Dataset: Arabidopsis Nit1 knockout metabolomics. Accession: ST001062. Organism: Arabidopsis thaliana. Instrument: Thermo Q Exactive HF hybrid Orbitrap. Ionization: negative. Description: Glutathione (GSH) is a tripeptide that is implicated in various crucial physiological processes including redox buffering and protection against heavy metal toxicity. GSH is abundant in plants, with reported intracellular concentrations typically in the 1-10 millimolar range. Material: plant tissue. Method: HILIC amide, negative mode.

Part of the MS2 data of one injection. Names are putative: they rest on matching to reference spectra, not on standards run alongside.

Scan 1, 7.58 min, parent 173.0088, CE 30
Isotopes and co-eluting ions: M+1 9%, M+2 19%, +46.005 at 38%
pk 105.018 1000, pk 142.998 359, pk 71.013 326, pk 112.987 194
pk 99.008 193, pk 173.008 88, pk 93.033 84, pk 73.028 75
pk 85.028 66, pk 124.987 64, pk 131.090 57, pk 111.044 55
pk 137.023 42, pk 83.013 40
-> Ion formula C6H5O6-; adduct and structure open. Estimated probability 0.92.
Peak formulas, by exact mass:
- m/z 71.013 C3H3O2-
- m/z 73.028 C3H5O2- (C3O4 lost)
- m/z 85.028 C4H5O2- (C2O4 lost)
- m/z 99.008 C4H3O3- (C2H2O3 lost)
- m/z 112.987 C4HO4- (C2H4O2 lost)
- m/z 142.998 C5H3O5- (CH2O lost)
- m/z 173.008 precursor

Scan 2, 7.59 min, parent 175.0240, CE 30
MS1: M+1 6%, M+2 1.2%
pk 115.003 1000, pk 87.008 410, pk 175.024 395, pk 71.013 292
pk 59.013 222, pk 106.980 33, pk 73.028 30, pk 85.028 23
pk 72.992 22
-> [M-H]- of Ascorbic acid (C6H8O6); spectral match. C1(C(O)CO)OC(=O)C(O)=C1O Alternative with the same formula: OCC(O)c1oc(O)c(O)c1O. Class: Organoheterocyclic compounds > Dihydrofurans.
Peak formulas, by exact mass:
- m/z 59.013 C2H3O2-
- m/z 71.013 C3H3O2-
- m/z 72.992 C2HO3-
- m/z 73.028 C3H5O2-
- m/z 85.028 C4H5O2- (C2H2O4 lost)
- m/z 87.008 C3H3O3- (C3H4O3 lost)
- m/z 115.003 C4H3O4- (C2H4O2 lost)
- m/z 175.024 precursor

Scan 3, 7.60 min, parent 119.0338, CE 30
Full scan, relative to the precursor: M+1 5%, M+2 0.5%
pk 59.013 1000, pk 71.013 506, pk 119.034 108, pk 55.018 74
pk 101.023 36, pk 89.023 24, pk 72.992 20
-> Ion formula C4H7O4-; adduct and structure open. Estimated probability 0.92.
Peak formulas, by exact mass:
- m/z 55.018 C3H3O- (CH2O2 + H2O lost)
- m/z 59.013 C2H3O2- (C2H4O2 lost)
- m/z 71.013 C3H3O2- (CH4O2 lost)
- m/z 119.034 precursor

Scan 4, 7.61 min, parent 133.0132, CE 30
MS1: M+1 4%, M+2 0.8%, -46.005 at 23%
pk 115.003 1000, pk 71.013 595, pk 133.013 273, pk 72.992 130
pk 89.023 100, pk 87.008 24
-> [M-H]- of Malic acid (C4H6O5); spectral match. O=C(O)CC(O)C(=O)O. Compound class: Hydroxy acids and derivatives.
Peak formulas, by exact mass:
- m/z 71.013 C3H3O2- (CH2O3 lost)
- m/z 72.992 C2HO3- (C2H4O2 lost)
- m/z 87.008 C3H3O3- (CH2O2 lost)
- m/z 89.023 C3H5O3- (CO2 lost)
- m/z 115.003 C4H3O4- (H2O lost)
- m/z 133.013 precursor

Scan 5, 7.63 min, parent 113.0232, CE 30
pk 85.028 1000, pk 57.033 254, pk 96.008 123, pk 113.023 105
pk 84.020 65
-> Likely formula C5H6O3 ([M-H]-, ion C5H5O3-). Likely class: Organooxygen compounds. Estimated probability 0.98.
Possible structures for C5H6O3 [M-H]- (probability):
- CC1=C(O)C(=O)CO1: 31%
- 3-hydroxy-2-oxopent-3-enal, CC=C(O)C(=O)C=O: 5%
- 5-hydroxy-2-oxopent-3-enal, O=CC(=O)C=CCO: 4%
- CC1=COC(O)C1=O (in silico): 3%
- something else: 57%
Peak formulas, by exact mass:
- m/z 57.033 C3H5O- (C2O2 lost)
- m/z 85.028 C4H5O2- (CO lost)
- m/z 113.023 precursor

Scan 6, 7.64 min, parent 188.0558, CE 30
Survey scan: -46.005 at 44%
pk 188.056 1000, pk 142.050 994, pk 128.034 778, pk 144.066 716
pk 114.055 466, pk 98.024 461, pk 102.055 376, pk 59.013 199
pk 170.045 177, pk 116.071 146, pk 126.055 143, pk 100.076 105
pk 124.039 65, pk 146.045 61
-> Ion formula C7H10NO5-; adduct and structure open. Likely class: Carboxylic acids and derivatives. Estimated probability 1.00.
Peak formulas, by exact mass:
- m/z 59.013 C2H3O2-
- m/z 98.024 C4H4NO2- (C3H6O3 lost)
- m/z 100.076 C5H10NO- (C2O4 lost)
- m/z 102.055 C4H8NO2- (C3H2O3 lost)
- m/z 114.055 C5H8NO2- (C2H2O3 lost)
- m/z 116.071 C5H10NO2- (C2O3 lost)
- m/z 124.039 C6H6NO2- (CH2O2 + H2O lost)
- m/z 126.055 C6H8NO2- (CH2O3 lost)
- m/z 128.034 C5H6NO3- (C2H4O2 lost)
- m/z 142.050 C6H8NO3- (CH2O2 lost)
- m/z 144.066 C6H10NO3- (CO2 lost)
- m/z 146.045 C5H8NO4- (C2H2O lost)
- m/z 170.045 C7H8NO4- (H2O lost)
- m/z 188.056 precursor

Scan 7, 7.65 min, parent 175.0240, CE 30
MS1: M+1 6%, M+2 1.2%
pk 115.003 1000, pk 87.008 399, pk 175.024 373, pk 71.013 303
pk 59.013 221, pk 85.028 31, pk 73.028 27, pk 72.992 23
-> [M-H]-, C6H8O6, O=C1OC(C(O)CO)C(O)=C1O, Ascorbic acid [level 2] Alternative with the same formula: OCC(O)c1oc(O)c(O)c1O. (Organoheterocyclic compounds > Dihydrofurans).
Peak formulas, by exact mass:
- m/z 59.013 C2H3O2-
- m/z 71.013 C3H3O2-
- m/z 72.992 C2HO3-
- m/z 73.028 C3H5O2-
- m/z 85.028 C4H5O2- (C2H2O4 lost)
- m/z 87.008 C3H3O3- (C3H4O3 lost)
- m/z 115.003 C4H3O4- (C2H4O2 lost)
- m/z 175.024 precursor

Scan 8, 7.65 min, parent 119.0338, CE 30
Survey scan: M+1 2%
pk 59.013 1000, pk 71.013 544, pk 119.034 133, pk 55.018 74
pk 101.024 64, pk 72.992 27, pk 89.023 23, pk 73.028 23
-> Ion formula C4H7O4-; adduct and structure open. Estimated probability 0.92.
Peak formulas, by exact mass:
- m/z 55.018 C3H3O- (CH2O2 + H2O lost)
- m/z 59.013 C2H3O2- (C2H4O2 lost)
- m/z 71.013 C3H3O2- (CH4O2 lost)
- m/z 101.024 C4H5O3- (H2O lost)
- m/z 119.034 precursor

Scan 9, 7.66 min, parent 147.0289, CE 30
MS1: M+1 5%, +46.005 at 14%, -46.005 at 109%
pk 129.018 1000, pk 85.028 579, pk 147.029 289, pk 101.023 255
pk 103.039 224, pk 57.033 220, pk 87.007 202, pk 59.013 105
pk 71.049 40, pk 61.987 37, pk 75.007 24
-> Ion formula C5H7O5-; adduct and structure open. Likely class: Hydroxy acids and derivatives. Estimated probability 0.92.
Peak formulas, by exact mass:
- m/z 57.033 C3H5O- (C2H2O4 lost)
- m/z 59.013 C2H3O2- (C3H4O3 lost)
- m/z 85.028 C4H5O2- (CH2O3 lost)
- m/z 87.007 C3H3O3- (C2H4O2 lost)
- m/z 101.023 C4H5O3- (CH2O2 lost)
- m/z 103.039 C4H7O3- (CO2 lost)
- m/z 129.018 C5H5O4- (H2O lost)
- m/z 147.029 precursor

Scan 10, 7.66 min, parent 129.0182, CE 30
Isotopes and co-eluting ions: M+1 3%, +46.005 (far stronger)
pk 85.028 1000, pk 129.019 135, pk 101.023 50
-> Ion formula C5H5O4-; adduct and structure open. May be an in-source fragment. Estimated probability 1.00.
Peak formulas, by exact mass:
- m/z 85.028 C4H5O2- (CO2 lost)
- m/z 101.023 C4H5O3- (CO lost)
- m/z 129.019 precursor

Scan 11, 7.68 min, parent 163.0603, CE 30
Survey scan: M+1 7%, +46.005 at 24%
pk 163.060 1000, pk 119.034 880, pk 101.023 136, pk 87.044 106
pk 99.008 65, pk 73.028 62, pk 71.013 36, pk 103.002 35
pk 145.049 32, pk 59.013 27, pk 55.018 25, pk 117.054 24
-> Ion formula probably C6H11O5-. Estimated probability 0.83.
Peak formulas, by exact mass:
- m/z 71.013 C3H3O2- (C3H8O3 lost)
- m/z 73.028 C3H5O2- (C3H6O3 lost)
- m/z 87.044 C4H7O2- (C2H4O3 lost)
- m/z 99.008 C4H3O3- (C2H8O2 lost)
- m/z 101.023 C4H5O3- (C2H6O2 lost)
- m/z 119.034 C4H7O4- (C2H4O lost)
- m/z 163.060 precursor

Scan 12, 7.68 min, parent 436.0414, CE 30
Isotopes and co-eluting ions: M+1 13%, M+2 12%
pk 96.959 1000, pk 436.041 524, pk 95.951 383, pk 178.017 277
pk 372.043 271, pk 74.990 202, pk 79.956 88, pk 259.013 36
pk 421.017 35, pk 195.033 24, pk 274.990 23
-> [M-H]-, C12H23NO10S3, CS(=O)CCCCC(=NOS(=O)(=O)O)SC1OC(CO)C(O)C(O)C1O, Glucoraphanin [level 2]. Class: Organooxygen compounds.
Peak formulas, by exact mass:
- m/z 74.990 C2H3OS-
- m/z 96.959 HO4S- hydrogen sulfate
- m/z 178.017 C5H8NO4S-
- m/z 195.033 C6H11O5S- (piece *SC1OC(CO)C(O)C(O)C1O)
- m/z 436.041 precursor

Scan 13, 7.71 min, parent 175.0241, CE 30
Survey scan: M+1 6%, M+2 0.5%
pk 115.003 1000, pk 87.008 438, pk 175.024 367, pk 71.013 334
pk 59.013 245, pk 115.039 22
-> C6H8O6, seen as [M-H]-. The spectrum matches Ascorbic acid, O=C1OC(C(O)CO)C(O)=C1O (MSI level 2). Could also be OCC(O)c1oc(O)c(O)c1O. Compound class: Organoheterocyclic compounds > Dihydrofurans.
Peak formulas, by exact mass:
- m/z 59.013 C2H3O2-
- m/z 71.013 C3H3O2-
- m/z 87.008 C3H3O3- (C3H4O3 lost)
- m/z 115.003 C4H3O4- (C2H4O2 lost)
- m/z 175.024 precursor

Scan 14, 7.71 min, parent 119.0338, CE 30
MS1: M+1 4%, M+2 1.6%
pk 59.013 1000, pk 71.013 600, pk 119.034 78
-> Ion formula C4H7O4-; adduct and structure open. Estimated probability 0.92.
Peak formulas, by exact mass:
- m/z 59.013 C2H3O2- (C2H4O2 lost)
- m/z 71.013 C3H3O2- (CH4O2 lost)
- m/z 119.034 precursor

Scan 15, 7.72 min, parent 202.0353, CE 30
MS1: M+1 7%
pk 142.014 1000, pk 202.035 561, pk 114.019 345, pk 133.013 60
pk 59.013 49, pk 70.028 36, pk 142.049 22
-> Ion formula probably C7H8NO6-. Estimated probability 0.73.
Peak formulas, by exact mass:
- m/z 59.013 C2H3O2-
- m/z 114.019 C4H4NO3- (C3H4O3 lost)
- m/z 133.013 C4H5O5- (C3H3NO lost)
- m/z 142.014 C5H4NO4- (C2H4O2 lost)
- m/z 202.035 precursor

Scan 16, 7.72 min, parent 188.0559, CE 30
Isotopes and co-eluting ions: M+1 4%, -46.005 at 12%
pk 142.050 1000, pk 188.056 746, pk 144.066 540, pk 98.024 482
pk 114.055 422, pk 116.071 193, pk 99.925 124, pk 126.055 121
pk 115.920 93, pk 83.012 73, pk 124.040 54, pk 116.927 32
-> Ion formula C7H10NO5-; adduct and structure open. Estimated probability 0.99.
Peak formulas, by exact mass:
- m/z 83.012 C4H3O2-
- m/z 98.024 C4H4NO2- (C3H6O3 lost)
- m/z 114.055 C5H8NO2- (C2H2O3 lost)
- m/z 116.071 C5H10NO2- (C2O3 lost)
- m/z 124.040 C6H6NO2- (CH2O2 + H2O lost)
- m/z 126.055 C6H8NO2- (CH2O3 lost)
- m/z 142.050 C6H8NO3- (CH2O2 lost)
- m/z 144.066 C6H10NO3- (CO2 lost)
- m/z 188.056 precursor

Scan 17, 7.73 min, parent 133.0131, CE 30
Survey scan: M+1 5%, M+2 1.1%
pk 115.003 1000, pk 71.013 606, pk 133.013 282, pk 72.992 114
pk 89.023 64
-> Ion formula C4H5O5-; adduct and structure open. Estimated probability 0.92.
Peak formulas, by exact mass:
- m/z 71.013 C3H3O2- (CH2O3 lost)
- m/z 72.992 C2HO3- (C2H4O2 lost)
- m/z 89.023 C3H5O3- (CO2 lost)
- m/z 115.003 C4H3O4- (H2O lost)
- m/z 133.013 precursor

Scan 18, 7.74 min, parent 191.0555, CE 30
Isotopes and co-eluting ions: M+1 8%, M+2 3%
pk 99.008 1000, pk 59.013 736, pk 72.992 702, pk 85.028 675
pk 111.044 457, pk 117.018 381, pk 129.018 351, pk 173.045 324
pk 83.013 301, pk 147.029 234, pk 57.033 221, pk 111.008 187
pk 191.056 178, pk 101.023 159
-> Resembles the [M-H-H2O]- spectrum of Gluconic acid (O=C(O)C(O)C(O)C(O)C(O)CO, m/z 177.0405); the precursor differs by +CH2. (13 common, 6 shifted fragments) Ion formula C7H11O6-. Treat the relationship as a lead only.
Peak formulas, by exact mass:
- m/z 57.033 C3H5O-
- m/z 59.013 C2H3O2-
- m/z 72.992 C2HO3-
- m/z 83.013 C4H3O2-
- m/z 85.028 C4H5O2-
- m/z 99.008 C4H3O3- (C3H8O3 lost)
- m/z 101.023 C4H5O3- (C3H6O3 lost)
- m/z 111.008 C5H3O3- (C2H8O3 lost)
- m/z 111.044 C6H7O2- (CH4O4 lost)
- m/z 117.018 C4H5O4- (C3H6O2 lost)
- m/z 129.018 C5H5O4- (C2H6O2 lost)
- m/z 173.045 C7H9O5- (H2O lost)
- m/z 191.056 precursor

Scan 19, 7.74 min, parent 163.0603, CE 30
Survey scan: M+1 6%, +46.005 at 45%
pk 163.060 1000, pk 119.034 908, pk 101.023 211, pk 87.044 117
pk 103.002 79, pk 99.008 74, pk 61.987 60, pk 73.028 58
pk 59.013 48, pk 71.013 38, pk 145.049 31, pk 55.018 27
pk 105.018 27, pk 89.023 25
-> Ion formula probably C6H11O5-. Estimated probability 0.83.
Peak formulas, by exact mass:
- m/z 59.013 C2H3O2-
- m/z 71.013 C3H3O2- (C3H8O3 lost)
- m/z 73.028 C3H5O2- (C3H6O3 lost)
- m/z 87.044 C4H7O2- (C2H4O3 lost)
- m/z 99.008 C4H3O3- (C2H8O2 lost)
- m/z 101.023 C4H5O3- (C2H6O2 lost)
- m/z 103.002 C3H3O4- (C3H8O lost)
- m/z 119.034 C4H7O4- (C2H4O lost)
- m/z 163.060 precursor

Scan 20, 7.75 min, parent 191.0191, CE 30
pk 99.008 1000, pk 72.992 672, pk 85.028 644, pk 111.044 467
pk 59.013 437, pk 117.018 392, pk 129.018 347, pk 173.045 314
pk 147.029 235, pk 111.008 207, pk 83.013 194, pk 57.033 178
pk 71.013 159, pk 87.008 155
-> Ion formula C6H7O7-; adduct and structure open. Estimated probability 0.99.
Peak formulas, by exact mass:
- m/z 57.033 C3H5O-
- m/z 59.013 C2H3O2-
- m/z 71.013 C3H3O2-
- m/z 72.992 C2HO3-
- m/z 83.013 C4H3O2-
- m/z 85.028 C4H5O2-
- m/z 87.008 C3H3O3-
- m/z 99.008 C4H3O3- (C2H4O4 lost)
- m/z 111.008 C5H3O3- (CH4O4 lost)
- m/z 117.018 C4H5O4- (C2H2O3 lost)
- m/z 129.018 C5H5O4- (CH2O3 lost)
- m/z 147.029 C5H7O5- (CO2 lost)

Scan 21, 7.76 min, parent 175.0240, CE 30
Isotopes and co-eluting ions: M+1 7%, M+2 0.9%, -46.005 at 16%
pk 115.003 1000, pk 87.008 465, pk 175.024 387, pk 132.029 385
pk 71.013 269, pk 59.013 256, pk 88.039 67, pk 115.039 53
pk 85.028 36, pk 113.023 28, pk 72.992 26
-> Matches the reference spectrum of Ascorbic acid. Formula C6H8O6, ion [M-H]-, structure C1(C(O)CO)OC(=O)C(O)=C1O. Alternative with the same formula: OCC(O)c1oc(O)c(O)c1O. (Organoheterocyclic compounds / Dihydrofurans).
Peak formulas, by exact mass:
- m/z 59.013 C2H3O2-
- m/z 71.013 C3H3O2-
- m/z 72.992 C2HO3-
- m/z 85.028 C4H5O2- (C2H2O4 lost)
- m/z 87.008 C3H3O3- (C3H4O3 lost)
- m/z 113.023 C5H5O3- (CH2O3 lost)
- m/z 115.003 C4H3O4- (C2H4O2 lost)
- m/z 175.024 precursor

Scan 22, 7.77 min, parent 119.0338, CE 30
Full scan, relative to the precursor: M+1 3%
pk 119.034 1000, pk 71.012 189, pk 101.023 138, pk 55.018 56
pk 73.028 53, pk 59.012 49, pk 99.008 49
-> Ion formula C4H7O4-; adduct and structure open. Estimated probability 0.92.
Peak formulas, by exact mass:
- m/z 55.018 C3H3O- (CH2O2 + H2O lost)
- m/z 59.012 C2H3O2- (C2H4O2 lost)
- m/z 71.012 C3H3O2- (CH4O2 lost)
- m/z 73.028 C3H5O2- (CH2O2 lost)
- m/z 101.023 C4H5O3- (H2O lost)
- m/z 119.034 precursor

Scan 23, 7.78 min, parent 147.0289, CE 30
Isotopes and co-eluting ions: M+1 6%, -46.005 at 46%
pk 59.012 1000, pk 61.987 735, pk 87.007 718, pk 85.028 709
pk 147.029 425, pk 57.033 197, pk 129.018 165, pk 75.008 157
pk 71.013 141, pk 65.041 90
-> Ion formula C5H7O5-; adduct and structure open. Estimated probability 0.92.
Peak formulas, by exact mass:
- m/z 57.033 C3H5O- (C2H2O4 lost)
- m/z 59.012 C2H3O2- (C3H4O3 lost)
- m/z 71.013 C3H3O2- (C2H4O3 lost)
- m/z 75.008 C2H3O3- (C3H4O2 lost)
- m/z 85.028 C4H5O2- (CH2O3 lost)
- m/z 87.007 C3H3O3- (C2H4O2 lost)
- m/z 129.018 C5H5O4- (H2O lost)
- m/z 147.029 precursor

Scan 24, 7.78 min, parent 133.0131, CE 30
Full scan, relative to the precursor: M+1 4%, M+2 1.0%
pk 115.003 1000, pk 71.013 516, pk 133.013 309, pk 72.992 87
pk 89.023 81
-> Ion formula C4H5O5-; adduct and structure open. Estimated probability 0.92.
Peak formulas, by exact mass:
- m/z 71.013 C3H3O2- (CH2O3 lost)
- m/z 72.992 C2HO3- (C2H4O2 lost)
- m/z 89.023 C3H5O3- (CO2 lost)
- m/z 115.003 C4H3O4- (H2O lost)
- m/z 133.013 precursor

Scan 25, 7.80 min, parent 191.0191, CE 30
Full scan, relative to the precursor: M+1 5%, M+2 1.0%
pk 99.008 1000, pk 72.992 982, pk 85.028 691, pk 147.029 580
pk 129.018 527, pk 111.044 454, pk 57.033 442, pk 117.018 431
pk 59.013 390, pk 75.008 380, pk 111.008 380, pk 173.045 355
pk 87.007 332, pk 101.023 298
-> Likely formula C6H8O7 ([M-H]-, ion C6H7O7-). Estimated probability 0.95.
Possible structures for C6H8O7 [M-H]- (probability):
- galactaro-1,5-lactone, O=C1OC(C(=O)O)C(O)C(O)C1O: 14%
- Glucaro-1,4-lactone, O=C1OC(C(O)C(=O)O)C(O)C1O: 10%
- O=C(O)C(=O)C(O)CC(O)C(=O)O (in silico): 4%
- something else: 72%
Peak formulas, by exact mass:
- m/z 57.033 C3H5O-
- m/z 59.013 C2H3O2-
- m/z 72.992 C2HO3-
- m/z 75.008 C2H3O3-
- m/z 85.028 C4H5O2-
- m/z 87.007 C3H3O3-
- m/z 99.008 C4H3O3- (C2H4O4 lost)
- m/z 101.023 C4H5O3- (C2H2O4 lost)
- m/z 111.008 C5H3O3- (CH4O4 lost)
- m/z 117.018 C4H5O4- (C2H2O3 lost)
- m/z 129.018 C5H5O4- (CH2O3 lost)
- m/z 147.029 C5H7O5- (CO2 lost)

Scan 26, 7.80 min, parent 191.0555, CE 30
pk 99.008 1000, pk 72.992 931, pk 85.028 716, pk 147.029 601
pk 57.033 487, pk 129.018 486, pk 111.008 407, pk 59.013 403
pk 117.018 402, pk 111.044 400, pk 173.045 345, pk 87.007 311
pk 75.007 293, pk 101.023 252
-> Ion formula C7H11O6-; adduct and structure open. Estimated probability 1.00.
Peak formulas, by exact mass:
- m/z 57.033 C3H5O-
- m/z 59.013 C2H3O2-
- m/z 72.992 C2HO3-
- m/z 75.007 C2H3O3-
- m/z 85.028 C4H5O2-
- m/z 87.007 C3H3O3-
- m/z 99.008 C4H3O3- (C3H8O3 lost)
- m/z 101.023 C4H5O3- (C3H6O3 lost)
- m/z 111.008 C5H3O3- (C2H8O3 lost)
- m/z 111.044 C6H7O2- (CH4O4 lost)
- m/z 117.018 C4H5O4- (C3H6O2 lost)
- m/z 129.018 C5H5O4- (C2H6O2 lost)
- m/z 147.029 C5H7O5- (C2H4O lost)
- m/z 173.045 C7H9O5- (H2O lost)

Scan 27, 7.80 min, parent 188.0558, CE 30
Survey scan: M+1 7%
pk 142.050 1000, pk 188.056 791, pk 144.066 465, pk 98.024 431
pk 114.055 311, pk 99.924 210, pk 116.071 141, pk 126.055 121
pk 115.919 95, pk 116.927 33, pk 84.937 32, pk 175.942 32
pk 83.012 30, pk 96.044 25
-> Ion formula C7H10NO5-; adduct and structure open. Estimated probability 0.99.
Peak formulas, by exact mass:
- m/z 98.024 C4H4NO2- (C3H6O3 lost)
- m/z 114.055 C5H8NO2- (C2H2O3 lost)
- m/z 116.071 C5H10NO2- (C2O3 lost)
- m/z 126.055 C6H8NO2- (CH2O3 lost)
- m/z 142.050 C6H8NO3- (CH2O2 lost)
- m/z 144.066 C6H10NO3- (CO2 lost)
- m/z 188.056 precursor

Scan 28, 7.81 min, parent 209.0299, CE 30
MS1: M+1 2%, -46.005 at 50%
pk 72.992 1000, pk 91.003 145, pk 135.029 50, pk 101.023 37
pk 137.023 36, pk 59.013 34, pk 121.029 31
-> Ion formula C6H9O8-; adduct and structure open. Estimated probability 0.94.
Peak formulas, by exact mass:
- m/z 72.992 C2HO3-
- m/z 91.003 C2H3O4-
- m/z 135.029 C4H7O5- (C2H2O3 lost)

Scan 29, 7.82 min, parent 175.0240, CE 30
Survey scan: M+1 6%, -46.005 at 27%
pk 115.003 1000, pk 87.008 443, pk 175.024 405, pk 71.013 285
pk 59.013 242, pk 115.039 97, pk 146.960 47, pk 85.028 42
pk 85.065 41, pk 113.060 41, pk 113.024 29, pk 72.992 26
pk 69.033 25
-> Level 2: Ascorbic acid | C6H8O6 | [M-H]- | O=C1OC(C(O)CO)C(O)=C1O Ambiguous: OCC(O)c1oc(O)c(O)c1O fits too. Belongs to Dihydrofurans.
Peak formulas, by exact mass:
- m/z 59.013 C2H3O2-
- m/z 71.013 C3H3O2-
- m/z 72.992 C2HO3-
- m/z 85.028 C4H5O2- (C2H2O4 lost)
- m/z 87.008 C3H3O3- (C3H4O3 lost)
- m/z 113.024 C5H5O3- (CH2O3 lost)
- m/z 115.003 C4H3O4- (C2H4O2 lost)
- m/z 175.024 precursor

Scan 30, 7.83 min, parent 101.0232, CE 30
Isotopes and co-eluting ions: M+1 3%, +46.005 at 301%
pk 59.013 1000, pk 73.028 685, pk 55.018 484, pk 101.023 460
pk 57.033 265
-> Ion formula C4H5O3-; adduct and structure open. Estimated probability 0.92.
Peak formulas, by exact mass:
- m/z 55.018 C3H3O- (CH2O2 lost)
- m/z 57.033 C3H5O- (CO2 lost)
- m/z 59.013 C2H3O2- (C2H2O lost)
- m/z 73.028 C3H5O2- (CO lost)
- m/z 101.023 precursor
